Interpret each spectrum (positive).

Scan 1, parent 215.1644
main peaks [>15%]: 81.0700 [C6H9+], 82.0733, 83.0856 [C6H11+], 84.0889, 95.0854 [C7H11+], 96.0888, 109.1011 [C8H13+], 110.1044, 121.1010, 122.1044, 151.1480 [C11H19+ (CH2O2 + H2O lost)], 152.1514, 162.1357, 215.1634 [C12H23O3+ (precursor)]
other peaks [<15%]: 87.0804 [C5H11O+], 93.0698 [C7H9+], 94.0732, 97.0647 [C6H9O+], 97.1011 [C7H13+], 105.0698 [C8H9+], 106.0731, 120.0888, 133.1010 [C10H13+ (C2H10O3 lost)], 134.1043, 161.1323 [C12H17+ (3 H2O lost)], 170.1618, 180.1463, 198.1567
What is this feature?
Ion C12H23O3+, likely [M+H]+ of C12H22O3; structure open. Estimated probability 0.94. RT = 407 s

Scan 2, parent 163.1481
main peaks [>15%]: 81.0700 [C6H9+ (C6H10 lost)], 93.0698 [C7H9+ (C5H10 lost)], 95.0854 [C7H11+ (C5H8 lost)], 107.0854 [C8H11+ (C4H8 lost)], 121.1010, 163.1480 [C12H19+ (precursor)]
other peaks [<15%]: 79.0543 [C6H7+ (C6H12 lost)], 83.0856 [C6H11+ (C6H8 lost)], 91.0542 [C7H7+ (C5H12 lost)], 95.0490, 105.0698, 109.1011, 135.1166 [C10H15+ (C2H4 lost)], 139.9819, 145.1010
What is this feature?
The ion is C12H19+. Possibly formed in the source. Estimated probability 1.00. RT = 408 s

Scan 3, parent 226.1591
main peaks [>15%]: 173.1323 [C13H17+ (C3H3N lost)], 191.1428, 226.1590 [C16H20N+ (precursor)]
other peaks [<15%]: 79.0543, 81.0699 [C6H9+], 83.0492, 91.0541, 93.0698 [C7H9+], 95.0854 [C7H11+], 97.0647, 105.0698, 107.0854 [C8H11+], 109.0647, 109.1011, 114.0914, 117.0697, 121.1010, 131.0854 [C10H11+ (C6H9N lost)], 145.1009, 147.1166 [C11H15+ (C5H5N lost)], 149.1323 [C11H17+ (C5H3N lost)], 163.1479, 190.1587, 196.1115, 197.1198, 208.1694, 209.1534, 211.1352
What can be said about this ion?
The ion is C16H20N+. Estimated probability 0.99. RT = 411 s

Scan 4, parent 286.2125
main peaks [>15%]: 180.1745 [C12H22N+], 226.1800 [C13H24NO2+ (CH4N2O lost)], 269.1858 [C14H25N2O3+ (NH3 lost)]
other peaks [<15%]: 81.0700 [C6H9+], 83.0856 [C6H11+], 93.0698, 95.0854 [C7H11+], 97.0647, 97.1011, 107.0854 [C8H11+], 121.1010, 124.1120, 163.1479 [C12H19+], 173.1323, 181.1584, 198.1850 [C12H24NO+ (C2H4N2O2 lost)], 208.1693 [C13H22NO+ (CH6N2O2 lost)], 209.1535, 268.2061, 286.2143 [C14H28N3O3+ (precursor)]
Best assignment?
Ion C14H28N3O3+, likely [M+H]+ of C14H27N3O3; structure open. Estimated probability 0.91. RT = 412 s

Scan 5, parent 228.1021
main peaks [>15%]: 93.0573 [C6H7N+•], 186.0912 [C12H12NO+ (C2H2O lost)], 228.1019 [C14H14NO2+ (precursor)]
What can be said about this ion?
The ion is C14H14NO2+. Estimated probability 1.00. RT = 413 s

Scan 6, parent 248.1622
main peaks [>15%]: 248.1625 [C13H23NNaO2+ (precursor)]
other peaks [<15%]: 79.0543 [C6H7+], 81.0701 [C6H9+], 83.0493 [C5H7O+], 85.0285 [C4H5O2+], 91.0543 [C7H7+], 93.0698 [C7H9+], 95.0854 [C7H11+], 97.0648 [C6H9O+], 105.0700 [C8H9+], 107.0855 [C8H11+], 109.0648 [C7H9O+], 111.0438 [C6H7O2+], 121.1012, 125.0597 [C7H9O2+], 131.0852 [C10H11+], 133.1008 [C10H13+], 135.1164 [C10H15+], 136.0838, 147.1167 [C11H15+], 159.1169 [C12H15+ (CH8NNaO2 lost)], 165.1273 [C11H17O+ (C2H6NNaO lost)], 175.1116 [C12H15O+ (CH8NNaO lost)], 177.1284, 188.1526, 206.1618, 230.1904, 231.1494
Annotation?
The ion is C13H23NNaO2+. Another ion of the same compound would help confirm this. Estimated probability 0.96. RT = 415 s

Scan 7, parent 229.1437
main peaks [>15%]: 81.0699 [C6H9+], 105.0697 [C8H9+], 119.0853 [C9H11+], 123.1165 [C9H15+], 147.1165 [C11H15+ (CH6O4 lost)], 157.1009 [C12H13+ (H8O4 lost)], 165.1271 [C11H17O+ (CH2O2 + H2O lost)], 175.1114 [C12H15O+ (3 H2O lost)], 229.1431 [C12H21O4+ (precursor)]
other peaks [<15%]: 79.0542 [C6H7+], 83.0491 [C5H7O+], 83.0855 [C6H11+], 91.0541 [C7H7+], 93.0697 [C7H9+], 95.0490 [C6H7O+], 95.0853 [C7H11+], 97.0646 [C6H9O+], 99.0802 [C6H11O+], 107.0853 [C8H11+], 109.0646 [C7H9O+], 121.1009, 129.0695 [C10H9+], 131.0852, 133.1008 [C10H13+ (C2H8O4 lost)], 149.0957, 183.1375 [C11H19O2+ (CH2O2 lost)], 193.1219 [C12H17O2+ (2 H2O lost)], 211.1323
What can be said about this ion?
C12H20O4, [M+H]+: FA 12:2;O2 or an isomer (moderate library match). Only the carbons, unsaturation and extra oxygens of the chain are known. Compound class: fatty acid. RT = 416 s

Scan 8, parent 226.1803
main peaks [>15%]: 81.0700 [C6H9+], 95.0855 [C7H11+], 107.0854 [C8H11+], 131.0854 [C10H11+ (C3H13NO2 lost)], 149.1324 [C11H17+ (C2H7NO2 lost)], 163.1480 [C12H19+ (CH5NO2 lost)], 173.1323 [C13H17+ (2 H2O + NH3 lost)], 191.1429 [C13H19O+ (H2O + NH3 lost)], 209.1534 [C13H21O2+ (NH3 lost)], 226.1803 [C13H24NO2+ (precursor)]
other peaks [<15%]: 79.0543 [C6H7+], 83.0855, 91.0541, 93.0698 [C7H9+], 97.0647 [C6H9O+], 97.1011 [C7H13+], 105.0698, 109.0647, 109.1011 [C8H13+], 111.0804, 117.0698, 121.1011, 127.0752, 133.1010, 135.1166, 139.0753, 145.1011, 147.1167 [C11H15+ (C2H9NO2 lost)]
Which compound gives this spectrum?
The ion is C13H24NO2+. Estimated probability 0.98. RT = 418 s

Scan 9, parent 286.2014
main peaks [>15%]: 111.0439 [C6H7O2+], 195.1741 [C13H23O+ (C2H5NO3 lost)], 223.1691 [C14H23O2+ (CH5NO2 lost)], 251.1640 [C15H23O3+ (H2O + NH3 lost)], 268.1887, 269.1745 [C15H25O4+ (NH3 lost)]
other peaks [<15%]: 81.0700 [C6H9+], 83.0492 [C5H7O+], 85.0284, 93.0698 [C7H9+], 95.0854 [C7H11+], 97.0647, 107.0854 [C8H11+], 109.1011 [C8H13+], 121.1010, 131.0854, 135.0802 [C9H11O+], 135.1167 [C10H15+], 139.0752, 153.0908, 163.1480 [C12H19+], 173.1323 [C13H17+], 177.1636 [C13H21+], 187.1479 [C14H19+ (CH9NO4 lost)], 197.1321, 205.1584 [C14H21O+ (CH7NO3 lost)], 215.1430 [C15H19O+ (H9NO3 lost)], 233.1534 [C15H21O2+ (2 H2O + NH3 lost)]
What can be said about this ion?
Ion C15H28NO4+, likely [M+NH4]+ of C15H24O4; structure open. Estimated probability 0.87. RT = 419 s

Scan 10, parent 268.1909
main peaks [>15%]: 81.0700 [C6H9+], 83.0492 [C5H7O+], 93.0698 [C7H9+], 95.0854 [C7H11+], 107.0855 [C8H11+], 111.0440 [C6H7O2+], 121.1011, 135.0803 [C9H11O+], 135.1167 [C10H15+], 177.1638 [C13H21+ (C2H5NO3 lost)], 187.1478 [C14H19+ (CH7NO3 lost)], 195.1742 [C13H23O+ (C2H3NO2 lost)], 222.1207, 223.1692 [C14H23O2+ (CH3NO lost)], 233.1534 [C15H21O2+ (H2O + NH3 lost)], 251.1640 [C15H23O3+ (NH3 lost)]
other peaks [<15%]: 79.0544 [C6H7+], 97.0648 [C6H9O+], 109.1012 [C8H13+], 119.0855 [C9H11+], 131.0854 [C10H11+], 133.1009 [C10H13+], 149.0960 [C10H13O+], 155.0815, 163.0390, 173.1326 [C13H17+ (C2H9NO3 lost)], 205.1593 [C14H21O+ (CH5NO2 lost)], 215.1440
Annotation?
The ion is C15H26NO3+. Estimated probability 1.00. Possibly an in-source product of scan 9. RT = 419 s

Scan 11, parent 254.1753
main peaks [>15%]: 81.0700 [C6H9+], 93.0698 [C7H9+], 95.0854 [C7H11+], 107.0854 [C8H11+], 121.1010, 123.1166 [C9H15+], 131.0854 [C10H11+], 135.0803 [C9H11O+], 149.1324 [C11H17+], 163.1480 [C12H19+ (C2H5NO3 lost)], 173.1324 [C13H17+ (CH7NO3 lost)], 191.1428 [C13H19O+ (CH5NO2 lost)], 209.1534 [C13H21O2+ (CH3NO lost)], 237.1482 [C14H21O3+ (NH3 lost)]
other peaks [<15%]: 79.0543 [C6H7+], 83.0856 [C6H11+], 97.0283 [C5H5O2+], 109.1011 [C8H13+], 119.0854 [C9H11+], 121.0647 [C8H9O+], 125.0595 [C7H9O2+], 133.1010 [C10H13+], 135.1166 [C10H15+], 139.0752 [C8H11O2+], 147.1167 [C11H15+], 149.0960 [C10H13O+], 153.0908 [C9H13O2+], 254.1723 [C14H24NO3+ (precursor)]
What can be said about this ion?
The ion is C14H24NO3+. Estimated probability 1.00. RT = 420 s

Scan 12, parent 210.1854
main peaks [>15%]: 81.0700 [C6H9+], 83.0856 [C6H11+], 93.0699 [C7H9+], 95.0855 [C7H11+], 100.0756 [C5H10NO+], 109.1012 [C8H13+], 111.0440, 111.0804 [C7H11O+ (C6H13N lost)], 114.0913 [C6H12NO+ (C7H12 lost)], 119.0855, 133.1011 [C10H13+ (C3H11NO lost)], 147.1167 [C11H15+ (C2H9NO lost)], 175.1481 [C13H19+ (H2O + NH3 lost)], 193.1585 [C13H21O+ (NH3 lost)], 210.1852 [C13H24NO+ (precursor)]
other peaks [<15%]: 79.0544 [C6H7+], 86.0601 [C4H8NO+], 91.0543 [C7H7+], 97.0647 [C6H9O+], 97.1012 [C7H13+], 105.0699 [C8H9+], 107.0855 [C8H11+], 121.1010, 128.1068 [C7H14NO+ (C6H10 lost)], 135.1167 [C10H15+ (C3H9NO lost)], 137.0960 [C9H13O+ (C4H11N lost)], 149.1325 [C11H17+ (C2H7NO lost)], 151.1481 [C11H19+ (C2H5NO lost)]
Annotation?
The ion is C13H24NO+. Estimated probability 0.96. RT = 422 s

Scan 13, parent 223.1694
main peaks [>15%]: 79.0544 [C6H7+], 81.0700 [C6H9+], 91.0542 [C7H7+], 93.0699 [C7H9+], 95.0491 [C6H7O+], 95.0855 [C7H11+], 97.0648 [C6H9O+], 99.0440 [C5H7O2+], 105.0698 [C8H9+], 107.0854 [C8H11+], 109.0648 [C7H9O+], 109.1010 [C8H13+], 111.0804 [C7H11O+], 119.0854 [C9H11+], 121.1012, 123.0804 [C8H11O+], 131.0853, 135.1167 [C10H15+ (C4H8O2 lost)], 145.1009 [C11H13+ (C3H10O2 lost)], 147.1167 [C11H15+ (C3H8O2 lost)], 159.1168 [C12H15+ (C2H8O2 lost)], 163.1115 [C11H15O+ (C3H8O lost)], 177.1273 [C12H17O+ (C2H6O lost)], 187.1480 [C14H19+ (2 H2O lost)], 205.0860, 205.1222, 205.1582 [C14H21O+ (H2O lost)], 223.1677 [C14H23O2+ (precursor)]
Which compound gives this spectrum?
The ion is C14H23O2+. Estimated probability 1.00. RT = 423 s

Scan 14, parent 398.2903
main peaks [>15%]: 154.1226 [C9H16NO+], 172.1331 [C9H18NO2+]
other peaks [<15%]: 81.0700, 95.0855, 99.0440, 109.1012 [C8H13+], 137.0961, 140.0680, 140.1069 [C8H14NO+], 158.1176 [C8H16NO2+], 177.1275, 226.1798, 362.2694 [C22H36NO3+ (2 H2O lost)], 380.2799 [C22H38NO4+ (H2O lost)]
Annotation?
Ion C22H40NO5+, likely [M+H]+ of C22H39NO5; structure open. Class: Fatty Acyls. Estimated probability 0.99. RT = 424 s.
Candidates for C22H39NO5 [M+H]+, with the chance of each: 0.10 O=C(O)CCCCCCCCCCCC(=O)NCC1(CC(=O)O)CCCCC1 (in silico); 0.90 not listed

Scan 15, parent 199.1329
main peaks [>15%]: 79.0544 [C6H7+], 81.0700 [C6H9+], 83.0856 [C6H11+], 93.0699 [C7H9+], 95.0855 [C7H11+], 97.0647 [C6H9O+], 107.0854 [C8H11+ (C3H8O3 lost)], 109.1011 [C8H13+ (C3H6O3 lost)], 111.0804 [C7H11O+ (C4H8O2 lost)], 111.1167 [C8H15+ (C3H4O3 lost)], 135.1167 [C10H15+ (CH2O2 + H2O lost)], 153.1273 [C10H17O+ (CH2O2 lost)]
other peaks [<15%]: 83.0492 [C5H7O+], 85.0648 [C5H9O+], 91.0542 [C7H7+], 95.0491 [C6H7O+], 101.0596 [C5H9O2+ (C6H10O lost)], 115.0754 [C6H11O2+ (C5H8O lost)], 117.0698 [C9H9+ (C2H10O3 lost)], 119.0854, 121.1011, 145.1011, 163.1116 [C11H15O+ (2 H2O lost)], 181.1223 [C11H17O2+ (H2O lost)]
What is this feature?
Level 3: related to the [M+H-H2O]+ ion of 10-Hydroxydecanoic acid, O=C(O)CCCCCCCCCO, with +CO (+27.9949 Da). (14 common, 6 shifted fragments) Ion formula C11H19O3+. The link is tentative. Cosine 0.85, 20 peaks. RT = 425 s

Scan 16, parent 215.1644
main peaks [>15%]: 81.0700 [C6H9+], 95.0855 [C7H11+], 97.0647 [C6H9O+], 105.0698 [C8H9+], 119.0854 [C9H11+ (C3H12O3 lost)], 133.1010 [C10H13+ (C2H10O3 lost)], 135.1167 [C10H15+ (C2H8O3 lost)], 137.1323 [C10H17+ (C2H6O3 lost)], 161.1324 [C12H17+ (3 H2O lost)], 179.1429 [C12H19O+ (2 H2O lost)]
other peaks [<15%]: 79.0543 [C6H7+], 82.0732, 83.0856 [C6H11+], 85.0648 [C5H9O+], 91.0541 [C7H7+], 93.0698 [C7H9+], 96.0887, 97.1011 [C7H13+], 99.0803 [C6H11O+], 107.0854 [C8H11+], 109.1011 [C8H13+], 121.1010, 123.0803, 152.1514, 162.1357, 180.1462, 197.1545 [C12H21O2+ (H2O lost)], 215.1629 [C12H23O3+ (precursor)]
Which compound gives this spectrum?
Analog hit: 3-hydroxylauric acid | CCCCCCCCCC(O)CC(=O)O | [M+H]+ | delta -2.0157 | -H2. (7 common, 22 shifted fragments) Ion C12H23O3+, neutral C12H22O3. Reads as two fewer hydrogens (one more ring or double bond). The formula is firmer than the structure. RT = 430 s

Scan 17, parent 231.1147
main peaks [>15%]: 81.0700 [C6H9+], 93.0699 [C7H9+], 95.0854 [C7H11+], 107.0854 [C8H11+], 129.0463, 143.0619, 149.1324 [C11H17+ (C2H3KO lost)], 185.1091
other peaks [<15%]: 79.0542 [C6H7+], 83.0856 [C6H11+], 91.0542 [C7H7+], 97.0646 [C6H9O+], 109.1010 [C8H13+], 121.1011, 131.0856 [C10H11+], 143.0853, 150.1360, 157.1011, 159.1169 [C12H15+ (CH5KO lost)], 171.1167, 177.1272 [C12H17O+ (CH3K lost)], 189.0902, 195.0938, 203.1059, 213.0895, 213.1044 [C13H18K+ (H2O lost)], 213.1665, 231.1172 [C13H20KO+ (precursor)]
Annotation?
The ion is C13H20KO+. Another ion of the same compound would help confirm this. Estimated probability 0.91. RT = 433 s

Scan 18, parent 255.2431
main peaks [>15%]: 210.1851 [C13H24NO+ (C2H7N lost)], 255.2428 [C15H31N2O+ (precursor)]
other peaks [<15%]: 81.0700 [C6H9+], 83.0856, 84.0808 [C5H10N+], 93.0698, 95.0854 [C7H11+], 107.0855 [C8H11+], 109.1011 [C8H13+], 119.0852, 121.1009, 123.1166, 133.1010, 159.1165, 163.1480, 173.1326, 191.1423, 209.1538, 219.1383, 223.0749, 226.1800, 237.1476, 238.2164 [C15H28NO+ (NH3 lost)]
Annotation?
The ion is C15H31N2O+. Estimated probability 0.99. RT = 434 s

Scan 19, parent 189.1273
main peaks [>15%]: 171.1166 [C13H15+ (H2O lost)], 189.1274 [C13H17O+ (precursor)]
other peaks [<15%]: 77.0057, 79.0543 [C6H7+], 81.0699 [C6H9+], 83.0855 [C6H11+], 91.0542 [C7H7+ (C6H10O lost)], 93.0699 [C7H9+ (C6H8O lost)], 95.0854 [C7H11+ (C6H6O lost)], 97.0646 [C6H9O+ (C7H8 lost)], 97.1011 [C7H13+ (C6H4O lost)], 105.0333 [C7H5O+ (C6H12 lost)], 105.0698 [C8H9+ (C5H8O lost)], 107.0855 [C8H11+ (C5H6O lost)], 117.0695 [C9H9+ (C4H8O lost)], 119.0854 [C9H11+ (C4H6O lost)], 121.0645 [C8H9O+ (C5H8 lost)], 125.0959 [C8H13O+ (C5H4 lost)], 129.0697 [C10H9+ (C3H8O lost)], 131.0855 [C10H11+ (C3H6O lost)], 133.1010 [C10H13+ (C3H4O lost)], 143.0853 [C11H11+ (C2H6O lost)], 145.1010 [C11H13+ (C2H4O lost)], 147.0803 [C10H11O+ (C3H6 lost)], 147.1164 [C11H15+ (C2H2O lost)], 161.0958 [C11H13O+ (C2H4 lost)], 161.1323 [C12H17+ (CO lost)], 171.0800
What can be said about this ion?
The ion is C13H17O+. Possibly formed in the source. Estimated probability 1.00. RT = 435 s

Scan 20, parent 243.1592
main peaks [>15%]: 123.0801 [C8H11O+], 147.1164 [C11H15+ (C2H8O4 lost)], 161.1321 [C12H17+ (CH6O4 lost)], 171.1164 [C13H15+ (H8O4 lost)], 189.1269 [C13H17O+ (3 H2O lost)], 207.1374 [C13H19O2+ (2 H2O lost)], 243.1586 [C13H23O4+ (precursor)]
other peaks [<15%]: 79.0542 [C6H7+], 81.0698 [C6H9+], 83.0854 [C6H11+], 91.0540 [C7H7+], 93.0697 [C7H9+], 95.0853 [C7H11+], 97.0646 [C6H9O+], 99.0802 [C6H11O+], 105.0696 [C8H9+], 109.0645 [C7H9O+], 111.0438 [C6H7O2+], 111.0801 [C7H11O+], 113.0594, 119.0852 [C9H11+], 129.0695 [C10H9+], 133.1008 [C10H13+], 143.0852, 145.1008, 163.1113, 179.1426 [C12H19O+ (CH2O2 + H2O lost)], 225.1480 [C13H21O3+ (H2O lost)]
What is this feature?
The ion is C13H23O4+. Estimated probability 1.00. RT = 435 s

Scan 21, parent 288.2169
main peaks [>15%]: 161.1324 [C12H17+], 189.1272 [C13H17O+ (C2H13NO3 lost)], 207.1378 [C13H19O2+ (C2H11NO2 lost)], 243.1589 [C13H23O4+ (C2H7N lost)], 270.2215
other peaks [<15%]: 81.0699, 83.0856, 91.0543, 93.0700, 95.0853, 97.0648, 109.0647, 111.0439, 111.0803, 119.0854 [C9H11+], 121.1012, 123.0802 [C8H11O+], 133.1013, 147.1166 [C11H15+], 171.1165 [C13H15+], 175.1118, 179.1432, 193.1225, 211.1325, 225.1481 [C13H21O3+ (C2H9NO lost)]
What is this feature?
Ion C15H30NO4+, likely [M+NH4]+ of C15H26O4; structure open. Estimated probability 0.95. RT = 436 s

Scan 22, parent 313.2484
main peaks [>15%]: 86.0600 [C4H8NO+], 88.0756 [C4H10NO+], 226.1799 [C13H24NO2+ (C4H9NO lost)], 296.2217 [C17H30NO3+ (NH3 lost)], 313.2495 [C17H33N2O3+ (precursor)]
other peaks [<15%]: 81.0699, 83.0856, 95.0854, 107.0854, 121.1010, 163.1479 [C12H19+], 180.1744 [C12H22N+], 268.2268 [C16H30NO2+ (CH3NO lost)]
Identity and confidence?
Ion C17H33N2O3+, likely [M+H]+ of C17H32N2O3; structure open. Estimated probability 0.91. RT = 436 s

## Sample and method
Source given for the study: environmental samples
Acquired on: Q Exactive
Preparation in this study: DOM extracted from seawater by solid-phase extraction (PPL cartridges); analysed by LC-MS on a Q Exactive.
Method: Q Exactive LC-MS
Setting: coral reef
Extract: solid-phase extraction (PPL)
Material: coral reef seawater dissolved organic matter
Study: DOM - Curacao Coral Reef
Tags: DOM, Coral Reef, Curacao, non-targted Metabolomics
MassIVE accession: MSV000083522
